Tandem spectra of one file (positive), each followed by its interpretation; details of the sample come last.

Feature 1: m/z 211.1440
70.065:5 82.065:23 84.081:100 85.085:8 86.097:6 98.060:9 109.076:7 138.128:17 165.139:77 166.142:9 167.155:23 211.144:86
C11H19N2O2+; most likely C11H18N2O2 as [M+H]+. No structure assigned. (p = 1.00). It comes off at 2.8 min.
Peak assignments: 70.065 C4H8N+; 82.065 C5H8N+; 84.081 C5H10N+; 86.097 C5H12N+; 98.060 C5H8NO+; 109.076 C6H9N2+; 138.128 C9H16N+; 165.139 C10H17N2+; 167.155 C10H19N2+; 211.144 precursor

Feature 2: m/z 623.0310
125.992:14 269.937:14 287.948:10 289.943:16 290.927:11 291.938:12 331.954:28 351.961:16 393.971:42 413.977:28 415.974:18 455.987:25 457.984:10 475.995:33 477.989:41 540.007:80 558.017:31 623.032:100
Not annotated. It comes off at 3.2 min.

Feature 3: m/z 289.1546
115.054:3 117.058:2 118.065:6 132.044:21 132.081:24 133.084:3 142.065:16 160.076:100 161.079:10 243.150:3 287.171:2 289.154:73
Ion formula probably C16H21N2O3+. (p = 0.55). It comes off at 3.9 min.
Peak assignments: 118.065 C8H8N+; 132.044 C8H6NO+; 132.081 C9H10N+; 142.065 C10H8N+; 160.076 C10H10NO+; 289.154 precursor

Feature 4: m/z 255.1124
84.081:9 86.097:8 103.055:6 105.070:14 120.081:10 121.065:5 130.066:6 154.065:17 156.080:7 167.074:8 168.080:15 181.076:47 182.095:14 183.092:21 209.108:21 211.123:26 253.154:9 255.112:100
Composition C15H15N2O2+; not identified further. (p = 0.99). It comes off at 4.7 min.
Peak assignments: 84.081 C5H10N+; 103.055 C8H7+; 105.070 C8H9+; 120.081 C8H10N+; 121.065 C8H9O+; 130.066 C9H8N+; 154.065 C11H8N+; 156.080 C11H10N+; 167.074 C12H9N+•; 168.080 C12H10N+; 181.076 C12H9N2+; 183.092 C12H11N2+; 209.108 C14H13N2+; 211.123 C14H15N2+; 255.112 precursor

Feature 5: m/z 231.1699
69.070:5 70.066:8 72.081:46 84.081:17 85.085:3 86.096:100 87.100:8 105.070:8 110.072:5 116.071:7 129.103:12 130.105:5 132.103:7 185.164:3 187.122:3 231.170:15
C11H23N2O3+; most likely C11H22N2O3 as [M+H]+. No structure assigned. (p = 0.92). It comes off at 4.8 min.
Peak assignments: 69.070 C5H9+; 70.066 C4H8N+; 72.081 C4H10N+; 84.081 C5H10N+; 86.096 C5H12N+; 105.070 C8H9+; 116.071 C5H10NO2+; 129.103 C6H13N2O+; 132.103 C6H14NO2+; 231.170 precursor

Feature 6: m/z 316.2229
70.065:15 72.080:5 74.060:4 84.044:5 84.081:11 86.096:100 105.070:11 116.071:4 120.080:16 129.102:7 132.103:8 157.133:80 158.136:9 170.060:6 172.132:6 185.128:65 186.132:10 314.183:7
C15H30N3O4+; most likely C15H29N3O4 as [M+H]+. No structure assigned. (p = 0.97). It comes off at 4.9 min.
Possible structures for C15H29N3O4 [M+H]+ (probability): Ala-Ile-Ile, CCC(C)C(NC(=O)C(NC(=O)C(C)N)C(C)CC)C(=O)O: 0.08; Ala-Ile-Leu, CCC(C)C(NC(=O)C(C)N)C(=O)NC(CC(C)C)C(=O)O: 0.06; Ala-Leu-Ile, CCC(C)C(NC(=O)C(CC(C)C)NC(=O)C(C)N)C(=O)O: 0.05; Ala-Leu-Leu, CC(C)CC(NC(=O)C(CC(C)C)NC(=O)C(C)N)C(=O)O: 0.03; other: 0.78
Peak assignments: 70.065 C4H8N+; 72.080 C4H10N+; 74.060 C3H8NO+; 84.044 C4H6NO+; 84.081 C5H10N+; 86.096 C5H12N+; 105.070 C8H9+; 116.071 C5H10NO2+; 120.080 C8H10N+; 129.102 C6H13N2O+; 132.103 C6H14NO2+; 157.133 C8H17N2O+; 170.060 C11H8NO+; 185.128 C9H17N2O2+

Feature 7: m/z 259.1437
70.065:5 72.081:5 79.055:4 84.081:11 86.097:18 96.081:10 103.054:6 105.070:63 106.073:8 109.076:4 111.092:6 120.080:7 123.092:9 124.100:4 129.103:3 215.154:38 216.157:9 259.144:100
Composition C15H19N2O2+; not identified further. (p = 0.98). It comes off at 5.0 min.
Peak assignments: 70.065 C4H8N+; 72.081 C4H10N+; 79.055 C6H7+; 84.081 C5H10N+; 86.097 C5H12N+; 96.081 C6H10N+; 103.054 C8H7+; 105.070 C8H9+; 109.076 C6H9N2+; 111.092 C6H11N2+; 120.080 C8H10N+; 123.092 C7H11N2+; 129.103 C6H13N2O+; 215.154 C14H19N2+; 259.144 precursor

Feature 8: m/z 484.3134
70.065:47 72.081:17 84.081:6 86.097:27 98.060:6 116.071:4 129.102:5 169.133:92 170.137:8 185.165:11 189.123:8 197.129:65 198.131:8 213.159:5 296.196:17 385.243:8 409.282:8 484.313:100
C23H42N5O6+; most likely C23H41N5O6 as [M+H]+. No structure assigned. (p = 0.94). It comes off at 5.4 min.
Peak assignments: 70.065 C4H8N+; 72.081 C4H10N+; 84.081 C5H10N+; 86.097 C5H12N+; 98.060 C5H8NO+; 116.071 C5H10NO2+; 129.102 C6H13N2O+; 169.133 C9H17N2O+; 185.165 C10H21N2O+; 189.123 C8H17N2O3+; 197.129 C10H17N2O2+; 213.159 C11H21N2O2+; 296.196 C15H26N3O3+; 385.243 C18H33N4O5+; 484.313 precursor

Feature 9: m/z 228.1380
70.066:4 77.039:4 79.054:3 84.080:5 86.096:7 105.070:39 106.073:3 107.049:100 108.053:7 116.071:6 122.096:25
C15H18NO+; most likely C15H17NO as [M+H]+. No structure assigned. Likely class: Phenols. (p = 0.98). It comes off at 5.4 min.
Possible structures for C15H17NO [M+H]+ (probability): 4-[(2-phenylethylamino)methyl]phenol, Oc1ccc(CNCCc2ccccc2)cc1: 0.34; 2-[(2-phenylethylamino)methyl]phenol, Oc1ccccc1CNCCc1ccccc1: 0.06; other: 0.60
Peak assignments: 77.039 C6H5+; 84.080 C5H10N+; 86.096 C5H12N+; 105.070 C8H9+; 107.049 C7H7O+; 122.096 C8H12N+

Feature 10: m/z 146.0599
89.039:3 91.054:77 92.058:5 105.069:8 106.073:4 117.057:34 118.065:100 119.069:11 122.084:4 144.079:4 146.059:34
Composition C9H8NO+; not identified further. (p = 1.00). It comes off at 5.4 min.
Peak assignments: 91.054 C7H7+; 117.057 C8H7N+•; 118.065 C8H8N+; 146.059 precursor

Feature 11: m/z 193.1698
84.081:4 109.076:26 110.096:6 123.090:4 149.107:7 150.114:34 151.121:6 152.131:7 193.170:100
Composition C12H21N2+; not identified further. (p = 0.99). It comes off at 5.4 min.
Peak assignments: 84.081 C5H10N+; 109.076 C6H9N2+; 110.096 C7H12N+; 149.107 C9H13N2+; 150.114 C9H14N2+•; 193.170 precursor

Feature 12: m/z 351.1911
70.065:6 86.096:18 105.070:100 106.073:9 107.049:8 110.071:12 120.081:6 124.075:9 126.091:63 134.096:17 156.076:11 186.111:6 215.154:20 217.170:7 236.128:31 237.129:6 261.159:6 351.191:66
Ion C18H27N2O5+; neutral C18H26N2O5, RDBE 7; structure open. It comes off at 5.4 min.
Peak assignments: 70.065 C4H8N+; 86.096 C5H12N+; 105.070 C8H9+; 107.049 C7H7O+; 120.081 C8H10N+; 124.075 C7H10NO+; 126.091 C7H12NO+; 134.096 C9H12N+; 186.111 C9H16NO3+; 215.154 C14H19N2+; 217.170 C14H21N2+; 236.128 C13H18NO3+; 261.159 C15H21N2O2+; 351.191 precursor

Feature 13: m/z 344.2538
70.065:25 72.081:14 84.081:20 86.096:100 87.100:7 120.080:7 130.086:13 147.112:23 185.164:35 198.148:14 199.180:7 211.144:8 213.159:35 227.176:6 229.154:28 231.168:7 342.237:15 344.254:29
C17H34N3O4+; most likely C17H33N3O4 as [M+H]+. No structure assigned. (p = 0.95). It comes off at 5.5 min.
Peak assignments: 70.065 C4H8N+; 72.081 C4H10N+; 84.081 C5H10N+; 86.096 C5H12N+; 120.080 C8H10N+; 130.086 C6H12NO2+; 147.112 C6H15N2O2+; 185.164 C10H21N2O+; 198.148 C11H20NO2+; 199.180 C11H23N2O+; 211.144 C11H19N2O2+; 213.159 C11H21N2O2+; 229.154 C11H21N2O3+; 344.254 precursor

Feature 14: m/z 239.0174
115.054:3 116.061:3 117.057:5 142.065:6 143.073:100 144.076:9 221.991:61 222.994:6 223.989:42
C10H12BrN2+; most likely C10H11BrN2 as [M+H]+. No structure assigned. (p = 0.99). It comes off at 5.7 min.
Peak assignments: 143.073 C10H9N+•; 221.991 C10H9BrN+

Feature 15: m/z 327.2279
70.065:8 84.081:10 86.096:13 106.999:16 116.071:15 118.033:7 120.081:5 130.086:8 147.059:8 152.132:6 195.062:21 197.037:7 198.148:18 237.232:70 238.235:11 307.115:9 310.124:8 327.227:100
Composition C17H31N2O4+; not identified further. Another ion of the same compound would help confirm this. (p = 0.94). It comes off at 5.8 min.
Peak assignments: 70.065 C4H8N+; 84.081 C5H10N+; 86.096 C5H12N+; 116.071 C5H10NO2+; 120.081 C8H10N+; 130.086 C6H12NO2+; 198.148 C11H20NO2+; 237.232 C15H29N2+; 327.227 precursor

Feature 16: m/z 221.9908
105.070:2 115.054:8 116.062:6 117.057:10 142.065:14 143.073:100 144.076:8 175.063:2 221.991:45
C10H9BrN+; most likely C10H8BrN as [M+H]+. No structure assigned. (p = 0.96). It comes off at 5.8 min.
Peak assignments: 115.054 C9H7+; 142.065 C10H8N+; 143.073 C10H9N+•; 221.991 precursor

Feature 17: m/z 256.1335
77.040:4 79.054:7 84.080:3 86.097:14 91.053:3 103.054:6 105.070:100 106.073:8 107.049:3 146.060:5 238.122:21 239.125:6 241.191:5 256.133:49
C16H18NO2+; most likely C16H17NO2 as [M+H]+. No structure assigned. (p = 0.98). It comes off at 5.9 min.
Possible structures for C16H17NO2 [M+H]+ (probability): O=C(CNCCc1ccccc1)c1ccc(O)cc1 (in silico): 0.09; 1-(3-hydroxyphenyl)-2-(2-phenylethylamino)ethanone, O=C(CNCCc1ccccc1)c1cccc(O)c1: 0.05; other: 0.86
Peak assignments: 79.054 C6H7+; 86.097 C5H12N+; 103.054 C8H7+; 105.070 C8H9+; 146.060 C9H8NO+; 238.122 C16H16NO+; 256.133 precursor

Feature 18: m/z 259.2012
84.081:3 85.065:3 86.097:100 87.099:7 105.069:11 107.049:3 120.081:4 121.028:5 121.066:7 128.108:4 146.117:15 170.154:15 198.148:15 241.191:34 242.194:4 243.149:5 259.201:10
C13H27N2O3+; most likely C13H26N2O3 as [M+H]+. No structure assigned. (p = 0.95). It comes off at 5.9 min.
Peak assignments: 86.097 C5H12N+; 105.069 C8H9+; 121.028 C7H5O2+; 121.066 C8H9O+; 146.117 C7H16NO2+; 170.154 C10H20NO+; 198.148 C11H20NO2+; 241.191 C13H25N2O2+; 259.201 precursor

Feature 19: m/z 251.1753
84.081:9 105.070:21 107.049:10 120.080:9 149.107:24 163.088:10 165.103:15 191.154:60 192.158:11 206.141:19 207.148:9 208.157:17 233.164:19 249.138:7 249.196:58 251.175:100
Composition C14H23N2O2+; not identified further. (p = 1.00). It comes off at 5.9 min.
Peak assignments: 84.081 C5H10N+; 105.070 C8H9+; 107.049 C7H7O+; 120.080 C8H10N+; 149.107 C9H13N2+; 165.103 C9H13N2O+; 191.154 C12H19N2+; 206.141 C12H18N2O+•; 207.148 C12H19N2O+; 208.157 C12H20N2O+•; 233.164 C14H21N2O+; 251.175 precursor

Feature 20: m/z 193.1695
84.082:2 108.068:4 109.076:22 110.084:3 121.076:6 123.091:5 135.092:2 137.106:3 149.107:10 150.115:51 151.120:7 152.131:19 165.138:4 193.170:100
Composition C12H21N2+; not identified further. (p = 0.99). It comes off at 6.0 min.
Peak assignments: 84.082 C5H10N+; 109.076 C6H9N2+; 121.076 C7H9N2+; 123.091 C7H11N2+; 135.092 C8H11N2+; 137.106 C8H13N2+; 149.107 C9H13N2+; 150.115 C9H14N2+•; 165.138 C10H17N2+; 193.170 precursor

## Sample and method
Sample origin: Pseudoalteromonas
Instrument: impact II
Preparation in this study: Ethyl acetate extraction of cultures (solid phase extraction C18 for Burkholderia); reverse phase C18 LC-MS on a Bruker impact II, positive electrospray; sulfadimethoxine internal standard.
Extract: fresh (wet) material
Material: bacterial culture from coral isolate
